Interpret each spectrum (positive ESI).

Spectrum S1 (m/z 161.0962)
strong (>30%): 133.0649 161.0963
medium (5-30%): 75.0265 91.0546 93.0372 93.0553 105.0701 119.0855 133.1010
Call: Composition C11H13O+; not identified further. Estimated probability 1.00. Retention time: 0.2 min.
Peak formulas, by exact mass: 91.0546 = C7H7+ loss of C4H6O; 105.0701 = C8H9+ loss of C3H4O; 119.0855 = C9H11+ loss of C2H2O; 133.0649 = C9H9O+ loss of C2H4; 133.1010 = C10H13+ loss of CO; 161.0963 = precursor

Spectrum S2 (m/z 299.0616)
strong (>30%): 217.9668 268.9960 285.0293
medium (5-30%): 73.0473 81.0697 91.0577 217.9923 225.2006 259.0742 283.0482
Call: Unknown. Retention time: 0.3 min.

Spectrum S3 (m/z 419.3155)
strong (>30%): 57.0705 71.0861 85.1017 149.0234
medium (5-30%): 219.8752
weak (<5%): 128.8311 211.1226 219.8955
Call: Level 4: C26H43O4+. Retention time: 0.3 min.
Peak formulas, by exact mass: 57.0705 = C4H9+; 71.0861 = C5H11+; 85.1017 = C6H13+; 149.0234 = C8H5O3+

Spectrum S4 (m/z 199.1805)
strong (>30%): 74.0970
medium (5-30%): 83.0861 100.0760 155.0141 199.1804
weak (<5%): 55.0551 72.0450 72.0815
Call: Ion C11H23N2O+, likely [M+H]+ of C11H22N2O; structure open. Likely class: Organic carbonic acids and derivatives. Estimated probability 0.96. Retention time: 0.3 min.
Ranked candidates for C11H22N2O [M+H]+: 3-cyclohexyl-1,1-diethylurea, CCN(CC)C(=O)NC1CCCCC1 0.20; something else 0.80
Peak formulas, by exact mass: 72.0450 = C3H6NO+ loss of C8H17N; 74.0970 = C4H12N+ loss of C7H11NO; 83.0861 = C6H11+ loss of C5H12N2O; 100.0760 = C5H10NO+ loss of C6H13N; 199.1804 = precursor

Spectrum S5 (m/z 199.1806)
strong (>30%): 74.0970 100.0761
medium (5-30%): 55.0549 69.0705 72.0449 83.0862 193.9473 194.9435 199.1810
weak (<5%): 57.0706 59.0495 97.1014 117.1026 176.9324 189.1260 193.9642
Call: Ion C11H23N2O+, likely [M+H]+ of C11H22N2O; structure open. Likely class: Organic carbonic acids and derivatives. Estimated probability 0.93. Retention time: 0.5 min.
Ranked candidates for C11H22N2O [M+H]+: 3-cyclohexyl-1,1-diethylurea, CCN(CC)C(=O)NC1CCCCC1 0.20; something else 0.80
Peak formulas, by exact mass: 55.0549 = C4H7+ loss of C7H16N2O; 69.0705 = C5H9+ loss of C6H14N2O; 72.0449 = C3H6NO+ loss of C8H17N; 74.0970 = C4H12N+ loss of C7H11NO; 83.0862 = C6H11+ loss of C5H12N2O; 100.0761 = C5H10NO+ loss of C6H13N; 199.1810 = precursor

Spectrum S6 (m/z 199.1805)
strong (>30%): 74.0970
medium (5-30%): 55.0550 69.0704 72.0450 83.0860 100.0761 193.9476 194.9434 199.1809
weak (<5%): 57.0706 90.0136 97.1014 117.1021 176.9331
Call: Ion C11H23N2O+, likely [M+H]+ of C11H22N2O; structure open. Likely class: Organic carbonic acids and derivatives. Estimated probability 0.94. Retention time: 0.6 min.
Ranked candidates for C11H22N2O [M+H]+: 3-cyclohexyl-1,1-diethylurea, CCN(CC)C(=O)NC1CCCCC1 0.20; something else 0.80
Peak formulas, by exact mass: 55.0550 = C4H7+ loss of C7H16N2O; 69.0704 = C5H9+ loss of C6H14N2O; 72.0450 = C3H6NO+ loss of C8H17N; 74.0970 = C4H12N+ loss of C7H11NO; 83.0860 = C6H11+ loss of C5H12N2O; 100.0761 = C5H10NO+ loss of C6H13N; 199.1809 = precursor

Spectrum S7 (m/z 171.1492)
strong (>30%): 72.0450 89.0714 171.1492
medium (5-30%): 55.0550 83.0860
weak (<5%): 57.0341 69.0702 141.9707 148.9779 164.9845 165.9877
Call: Ion C9H19N2O+, likely [M+H]+ of C9H18N2O; structure open. Estimated probability 0.90. Retention time: 0.6 min.
Ranked candidates for C9H18N2O [M+H]+: 3-Cyclohexyl-1,1-dimethylurea, CN(C)C(=O)NC1CCCCC1 0.28; something else 0.72
Peak formulas, by exact mass: 55.0550 = C4H7+ loss of C5H12N2O; 72.0450 = C3H6NO+ loss of C6H13N; 83.0860 = C6H11+ loss of C3H8N2O; 89.0714 = C3H9N2O+ loss of C6H10; 171.1492 = precursor

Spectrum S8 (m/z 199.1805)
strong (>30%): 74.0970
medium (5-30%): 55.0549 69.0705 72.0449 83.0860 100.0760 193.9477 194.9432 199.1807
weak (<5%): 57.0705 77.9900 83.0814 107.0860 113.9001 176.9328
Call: Ion C11H23N2O+, likely [M+H]+ of C11H22N2O; structure open. Likely class: Organic carbonic acids and derivatives. Estimated probability 0.93. Retention time: 0.7 min.
Ranked candidates for C11H22N2O [M+H]+: 3-cyclohexyl-1,1-diethylurea, CCN(CC)C(=O)NC1CCCCC1 0.20; something else 0.80
Peak formulas, by exact mass: 55.0549 = C4H7+ loss of C7H16N2O; 69.0705 = C5H9+ loss of C6H14N2O; 72.0449 = C3H6NO+ loss of C8H17N; 74.0970 = C4H12N+ loss of C7H11NO; 83.0860 = C6H11+ loss of C5H12N2O; 100.0760 = C5H10NO+ loss of C6H13N; 199.1807 = precursor

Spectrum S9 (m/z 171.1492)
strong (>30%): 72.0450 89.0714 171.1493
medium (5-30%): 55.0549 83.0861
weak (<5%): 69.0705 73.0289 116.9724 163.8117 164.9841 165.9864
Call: Ion C9H19N2O+, likely [M+H]+ of C9H18N2O; structure open. Estimated probability 0.90. Retention time: 0.7 min.
Ranked candidates for C9H18N2O [M+H]+: 3-Cyclohexyl-1,1-dimethylurea, CN(C)C(=O)NC1CCCCC1 0.28; something else 0.72
Peak formulas, by exact mass: 55.0549 = C4H7+ loss of C5H12N2O; 72.0450 = C3H6NO+ loss of C6H13N; 83.0861 = C6H11+ loss of C3H8N2O; 89.0714 = C3H9N2O+ loss of C6H10; 171.1493 = precursor

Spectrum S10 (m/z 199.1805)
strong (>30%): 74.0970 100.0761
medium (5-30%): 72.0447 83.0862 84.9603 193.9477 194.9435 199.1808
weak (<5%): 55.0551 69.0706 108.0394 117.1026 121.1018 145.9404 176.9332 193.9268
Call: Ion C11H23N2O+, likely [M+H]+ of C11H22N2O; structure open. Likely class: Organic carbonic acids and derivatives. Estimated probability 0.93. Retention time: 0.8 min.
Ranked candidates for C11H22N2O [M+H]+: 3-cyclohexyl-1,1-diethylurea, CCN(CC)C(=O)NC1CCCCC1 0.20; something else 0.80
Peak formulas, by exact mass: 69.0706 = C5H9+ loss of C6H14N2O; 72.0447 = C3H6NO+ loss of C8H17N; 74.0970 = C4H12N+ loss of C7H11NO; 83.0862 = C6H11+ loss of C5H12N2O; 100.0761 = C5H10NO+ loss of C6H13N; 199.1808 = precursor

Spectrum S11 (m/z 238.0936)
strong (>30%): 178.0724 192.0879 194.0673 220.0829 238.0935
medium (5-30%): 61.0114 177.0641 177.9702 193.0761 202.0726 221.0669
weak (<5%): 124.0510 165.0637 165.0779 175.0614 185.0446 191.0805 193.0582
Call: Putatively Biopterin (C9H11N5O3, [M+H]+): CC(O)C(O)c1cnc2[nH]c(N)nc(=O)c2n1. Class: Pteridines and derivatives. Retention time: 1.0 min.
Peak formulas, by exact mass: 124.0510 = C5H6N3O+ loss of C4H6N2O2; 165.0779 = C7H9N4O+ loss of C2H3NO2; 175.0614 = C8H7N4O+ loss of CH5NO2; 178.0724 = C7H8N5O+ loss of C2H4O2; 192.0879 = C8H10N5O+ loss of CH2O2; 194.0673 = C7H8N5O2+ loss of C2H4O; 202.0726 = C9H8N5O+ loss of 2 H2O; 220.0829 = C9H10N5O2+ loss of H2O; 221.0669 = C9H9N4O3+ loss of NH3; 238.0935 = precursor

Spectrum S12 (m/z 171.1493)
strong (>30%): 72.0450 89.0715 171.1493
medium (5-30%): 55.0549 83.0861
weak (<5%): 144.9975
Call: Ion C9H19N2O+, likely [M+H]+ of C9H18N2O; structure open. Estimated probability 0.91. Retention time: 1.0 min.
Ranked candidates for C9H18N2O [M+H]+: 3-Cyclohexyl-1,1-dimethylurea, CN(C)C(=O)NC1CCCCC1 0.28; something else 0.72
Peak formulas, by exact mass: 55.0549 = C4H7+ loss of C5H12N2O; 72.0450 = C3H6NO+ loss of C6H13N; 83.0861 = C6H11+ loss of C3H8N2O; 89.0715 = C3H9N2O+ loss of C6H10; 171.1493 = precursor

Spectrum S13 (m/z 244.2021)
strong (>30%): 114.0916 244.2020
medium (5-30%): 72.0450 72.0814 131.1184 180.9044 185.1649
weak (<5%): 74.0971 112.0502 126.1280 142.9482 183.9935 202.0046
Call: Composition C12H26N3O2+; not identified further. Likely class: Carboxylic acids and derivatives. Estimated probability 1.00. Retention time: 1.0 min.
Peak formulas, by exact mass: 72.0450 = C3H6NO+ loss of C9H20N2O; 72.0814 = C4H10N+ loss of C8H16N2O2; 114.0916 = C6H12NO+ loss of C6H14N2O; 131.1184 = C6H15N2O+ loss of C6H11NO; 185.1649 = C10H21N2O+ loss of C2H5NO; 244.2020 = precursor

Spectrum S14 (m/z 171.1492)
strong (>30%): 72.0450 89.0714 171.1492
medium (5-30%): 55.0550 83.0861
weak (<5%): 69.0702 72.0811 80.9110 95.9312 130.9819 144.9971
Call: Ion C9H19N2O+, likely [M+H]+ of C9H18N2O; structure open. Estimated probability 0.90. Retention time: 1.1 min.
Ranked candidates for C9H18N2O [M+H]+: 3-Cyclohexyl-1,1-dimethylurea, CN(C)C(=O)NC1CCCCC1 0.28; something else 0.72
Peak formulas, by exact mass: 55.0550 = C4H7+ loss of C5H12N2O; 72.0450 = C3H6NO+ loss of C6H13N; 83.0861 = C6H11+ loss of C3H8N2O; 89.0714 = C3H9N2O+ loss of C6H10; 171.1492 = precursor

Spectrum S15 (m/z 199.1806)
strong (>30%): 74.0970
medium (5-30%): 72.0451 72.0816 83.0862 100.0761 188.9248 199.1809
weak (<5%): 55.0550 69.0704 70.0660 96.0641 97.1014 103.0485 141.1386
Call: Ion C11H23N2O+, likely [M+H]+ of C11H22N2O; structure open. Likely class: Organic carbonic acids and derivatives. Estimated probability 0.95. Retention time: 1.1 min.
Ranked candidates for C11H22N2O [M+H]+: 3-cyclohexyl-1,1-diethylurea, CCN(CC)C(=O)NC1CCCCC1 0.20; something else 0.80
Peak formulas, by exact mass: 72.0451 = C3H6NO+ loss of C8H17N; 72.0816 = C4H10N+ loss of C7H13NO; 74.0970 = C4H12N+ loss of C7H11NO; 83.0862 = C6H11+ loss of C5H12N2O; 100.0761 = C5H10NO+ loss of C6H13N; 141.1386 = C8H17N2+ loss of C3H6O; 199.1809 = precursor

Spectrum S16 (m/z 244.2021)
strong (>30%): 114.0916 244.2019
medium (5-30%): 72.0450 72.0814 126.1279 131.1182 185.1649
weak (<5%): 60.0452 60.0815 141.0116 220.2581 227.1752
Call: Composition C12H26N3O2+; not identified further. Likely class: Carboxylic acids and derivatives. Estimated probability 1.00. Retention time: 1.1 min.
Peak formulas, by exact mass: 72.0450 = C3H6NO+ loss of C9H20N2O; 72.0814 = C4H10N+ loss of C8H16N2O2; 114.0916 = C6H12NO+ loss of C6H14N2O; 126.1279 = C8H16N+ loss of C4H10N2O2; 131.1182 = C6H15N2O+ loss of C6H11NO; 185.1649 = C10H21N2O+ loss of C2H5NO; 244.2019 = precursor

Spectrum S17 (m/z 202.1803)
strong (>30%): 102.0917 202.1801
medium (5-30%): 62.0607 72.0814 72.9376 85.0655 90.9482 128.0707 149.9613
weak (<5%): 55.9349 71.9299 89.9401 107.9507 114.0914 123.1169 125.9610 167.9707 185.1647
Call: Ion C11H24NO2+, likely [M+H]+ of C11H23NO2; structure open. Estimated probability 0.92. Retention time: 1.2 min.
Ranked candidates for C11H23NO2 [M+H]+: 4-Hydroxy-1-(2-hydroxyethyl)-2,2,6,6-tetramethylpiperidine, CC1(C)CC(O)CC(C)(C)N1CCO 0.48; 1-(2-hydroxyethyl)-2,2,5,5-tetramethylpiperidin-4-ol, CC1(C)CN(CCO)C(C)(C)CC1O 0.11; 1-hydroxy-2,2,6-trimethyl-6-propylpiperidin-4-ol, CCCC1(C)CC(O)CC(C)(C)N1O 0.09; 1-(methoxymethyl)-2,2,6,6-tetramethylpiperidin-4-ol, COCN1C(C)(C)CC(O)CC1(C)C 0.05; 1-(2-hydroxyethyl)-2,2,5,6-tetramethylpiperidin-4-ol, CC1C(O)CC(C)(C)N(CCO)C1C 0.04; something else 0.23
Peak formulas, by exact mass: 62.0607 = C2H8NO+ loss of C9H16O; 72.0814 = C4H10N+ loss of C7H14O2; 85.0655 = C5H9O+ loss of C6H15NO; 102.0917 = C5H12NO+ loss of C6H12O; 114.0914 = C6H12NO+ loss of C5H12O; 123.1169 = C9H15+ loss of C2H9NO2; 202.1801 = precursor

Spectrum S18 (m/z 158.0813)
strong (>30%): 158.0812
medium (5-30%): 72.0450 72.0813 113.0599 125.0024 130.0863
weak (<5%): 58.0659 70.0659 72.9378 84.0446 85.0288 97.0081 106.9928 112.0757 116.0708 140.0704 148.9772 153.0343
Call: Composition C7H12NO3+; not identified further. Estimated probability 0.99. Retention time: 1.2 min.
Peak formulas, by exact mass: 58.0659 = C3H8N+ loss of C4H4O3; 70.0659 = C4H8N+ loss of C3H4O3; 72.0450 = C3H6NO+ loss of C4H6O2; 72.0813 = C4H10N+ loss of C3H2O3; 84.0446 = C4H6NO+ loss of C3H6O2; 85.0288 = C4H5O2+ loss of C3H7NO; 112.0757 = C6H10NO+ loss of CH2O2; 113.0599 = C6H9O2+ loss of CH3NO; 116.0708 = C5H10NO2+ loss of C2H2O; 130.0863 = C6H12NO2+ loss of CO; 140.0704 = C7H10NO2+ loss of H2O; 158.0812 = precursor

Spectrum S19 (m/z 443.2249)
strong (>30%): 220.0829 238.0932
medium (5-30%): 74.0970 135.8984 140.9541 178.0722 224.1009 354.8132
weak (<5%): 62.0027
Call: No confident match or formula. Retention time: 1.2 min.

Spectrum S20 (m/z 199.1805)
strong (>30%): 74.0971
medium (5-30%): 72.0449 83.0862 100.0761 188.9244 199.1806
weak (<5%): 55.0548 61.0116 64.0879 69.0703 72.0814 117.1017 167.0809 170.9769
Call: Ion C11H23N2O+, likely [M+H]+ of C11H22N2O; structure open. Likely class: Organic carbonic acids and derivatives. Estimated probability 0.95. Retention time: 1.2 min.
Ranked candidates for C11H22N2O [M+H]+: 3-cyclohexyl-1,1-diethylurea, CCN(CC)C(=O)NC1CCCCC1 0.20; something else 0.80
Peak formulas, by exact mass: 55.0548 = C4H7+ loss of C7H16N2O; 72.0449 = C3H6NO+ loss of C8H17N; 74.0971 = C4H12N+ loss of C7H11NO; 83.0862 = C6H11+ loss of C5H12N2O; 100.0761 = C5H10NO+ loss of C6H13N; 199.1806 = precursor

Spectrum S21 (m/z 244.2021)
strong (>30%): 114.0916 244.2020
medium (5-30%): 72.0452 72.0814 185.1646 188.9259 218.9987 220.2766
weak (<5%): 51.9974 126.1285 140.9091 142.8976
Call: Composition C12H26N3O2+; not identified further. Likely class: Carboxylic acids and derivatives. Estimated probability 1.00. Retention time: 1.2 min.
Peak formulas, by exact mass: 72.0452 = C3H6NO+ loss of C9H20N2O; 72.0814 = C4H10N+ loss of C8H16N2O2; 114.0916 = C6H12NO+ loss of C6H14N2O; 126.1285 = C8H16N+ loss of C4H10N2O2; 185.1646 = C10H21N2O+ loss of C2H5NO; 244.2020 = precursor

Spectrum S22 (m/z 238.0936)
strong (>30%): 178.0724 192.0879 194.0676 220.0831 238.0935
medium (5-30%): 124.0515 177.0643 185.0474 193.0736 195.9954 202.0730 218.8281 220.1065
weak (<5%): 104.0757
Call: Biopterin, C9H11N5O3, [M+H]+, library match (level 2). SMILES CC(O)C(O)c1cnc2[nH]c(N)nc(=O)c2n1. Compound class: Organoheterocyclic compounds / Pteridines and derivatives. May be an in-source fragment of S19. Retention time: 1.3 min.
Peak formulas, by exact mass: 177.0643 = C7H7N5O+•; 178.0724 = C7H8N5O+ loss of C2H4O2; 192.0879 = C8H10N5O+ loss of CH2O2; 194.0676 = C7H8N5O2+ loss of C2H4O; 202.0730 = C9H8N5O+ loss of 2 H2O; 220.0831 = C9H10N5O2+ loss of H2O; 238.0935 = precursor

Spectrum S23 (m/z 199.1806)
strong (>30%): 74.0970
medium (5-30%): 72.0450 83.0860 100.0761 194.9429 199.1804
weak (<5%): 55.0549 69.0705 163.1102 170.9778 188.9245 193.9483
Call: Ion C11H23N2O+, likely [M+H]+ of C11H22N2O; structure open. Likely class: Organic carbonic acids and derivatives. Estimated probability 0.96. Retention time: 1.3 min.
Ranked candidates for C11H22N2O [M+H]+: 3-cyclohexyl-1,1-diethylurea, CCN(CC)C(=O)NC1CCCCC1 0.20; something else 0.80
Peak formulas, by exact mass: 55.0549 = C4H7+ loss of C7H16N2O; 69.0705 = C5H9+ loss of C6H14N2O; 72.0450 = C3H6NO+ loss of C8H17N; 74.0970 = C4H12N+ loss of C7H11NO; 83.0860 = C6H11+ loss of C5H12N2O; 100.0761 = C5H10NO+ loss of C6H13N; 199.1804 = precursor

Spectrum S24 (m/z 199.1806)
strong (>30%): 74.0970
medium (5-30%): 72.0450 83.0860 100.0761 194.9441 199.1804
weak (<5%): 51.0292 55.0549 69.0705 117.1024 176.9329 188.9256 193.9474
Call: Ion C11H23N2O+, likely [M+H]+ of C11H22N2O; structure open. Likely class: Organic carbonic acids and derivatives. Estimated probability 0.95. Retention time: 1.4 min.
Ranked candidates for C11H22N2O [M+H]+: 3-cyclohexyl-1,1-diethylurea, CCN(CC)C(=O)NC1CCCCC1 0.20; something else 0.80
Peak formulas, by exact mass: 55.0549 = C4H7+ loss of C7H16N2O; 72.0450 = C3H6NO+ loss of C8H17N; 74.0970 = C4H12N+ loss of C7H11NO; 83.0860 = C6H11+ loss of C5H12N2O; 100.0761 = C5H10NO+ loss of C6H13N; 199.1804 = precursor

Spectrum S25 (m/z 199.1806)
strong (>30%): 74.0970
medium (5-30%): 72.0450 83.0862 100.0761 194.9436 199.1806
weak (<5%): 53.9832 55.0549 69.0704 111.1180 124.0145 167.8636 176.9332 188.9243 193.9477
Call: Ion C11H23N2O+, likely [M+H]+ of C11H22N2O; structure open. Likely class: Organic carbonic acids and derivatives. Estimated probability 0.94. Retention time: 1.5 min.
Ranked candidates for C11H22N2O [M+H]+: 3-cyclohexyl-1,1-diethylurea, CCN(CC)C(=O)NC1CCCCC1 0.20; something else 0.80
Peak formulas, by exact mass: 72.0450 = C3H6NO+ loss of C8H17N; 74.0970 = C4H12N+ loss of C7H11NO; 83.0862 = C6H11+ loss of C5H12N2O; 100.0761 = C5H10NO+ loss of C6H13N; 199.1806 = precursor

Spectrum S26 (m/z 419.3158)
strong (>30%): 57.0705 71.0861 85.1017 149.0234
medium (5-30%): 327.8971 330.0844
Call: Formula only (level 4): C26H42O4, [M+H]+. Retention time: 1.6 min.
Peak formulas, by exact mass: 57.0705 = C4H9+; 71.0861 = C5H11+; 85.1017 = C6H13+; 149.0234 = C8H5O3+

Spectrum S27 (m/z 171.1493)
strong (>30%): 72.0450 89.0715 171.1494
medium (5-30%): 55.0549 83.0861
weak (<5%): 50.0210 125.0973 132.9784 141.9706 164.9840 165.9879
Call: Ion C9H19N2O+, likely [M+H]+ of C9H18N2O; structure open. Estimated probability 0.90. Retention time: 1.6 min.
Ranked candidates for C9H18N2O [M+H]+: 3-Cyclohexyl-1,1-dimethylurea, CN(C)C(=O)NC1CCCCC1 0.28; something else 0.72
Peak formulas, by exact mass: 55.0549 = C4H7+ loss of C5H12N2O; 72.0450 = C3H6NO+ loss of C6H13N; 83.0861 = C6H11+ loss of C3H8N2O; 89.0715 = C3H9N2O+ loss of C6H10; 171.1494 = precursor

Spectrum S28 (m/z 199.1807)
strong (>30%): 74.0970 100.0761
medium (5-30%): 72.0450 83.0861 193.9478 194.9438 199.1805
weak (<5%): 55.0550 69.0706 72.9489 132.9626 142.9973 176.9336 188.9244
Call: Ion C11H23N2O+, likely [M+H]+ of C11H22N2O; structure open. Likely class: Organic carbonic acids and derivatives. Estimated probability 0.94. Retention time: 1.6 min.
Ranked candidates for C11H22N2O [M+H]+: 3-cyclohexyl-1,1-diethylurea, CCN(CC)C(=O)NC1CCCCC1 0.20; something else 0.80
Peak formulas, by exact mass: 55.0550 = C4H7+ loss of C7H16N2O; 72.0450 = C3H6NO+ loss of C8H17N; 74.0970 = C4H12N+ loss of C7H11NO; 83.0861 = C6H11+ loss of C5H12N2O; 100.0761 = C5H10NO+ loss of C6H13N; 199.1805 = precursor

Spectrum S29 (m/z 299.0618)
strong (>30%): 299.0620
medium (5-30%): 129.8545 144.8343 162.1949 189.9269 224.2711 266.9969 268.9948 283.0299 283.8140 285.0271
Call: Not annotated. Retention time: 1.6 min.

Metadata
Sample origin: Synechococcus sp. PCC 7502
Acquired on: Q Exactive HF
Preparation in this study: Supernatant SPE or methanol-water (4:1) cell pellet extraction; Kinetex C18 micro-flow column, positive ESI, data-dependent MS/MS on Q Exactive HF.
This injection: material: cell pellet; extract: methanol-water (4:1); method: C18 reverse phase, positive ESI, Q Exactive HF
Dataset: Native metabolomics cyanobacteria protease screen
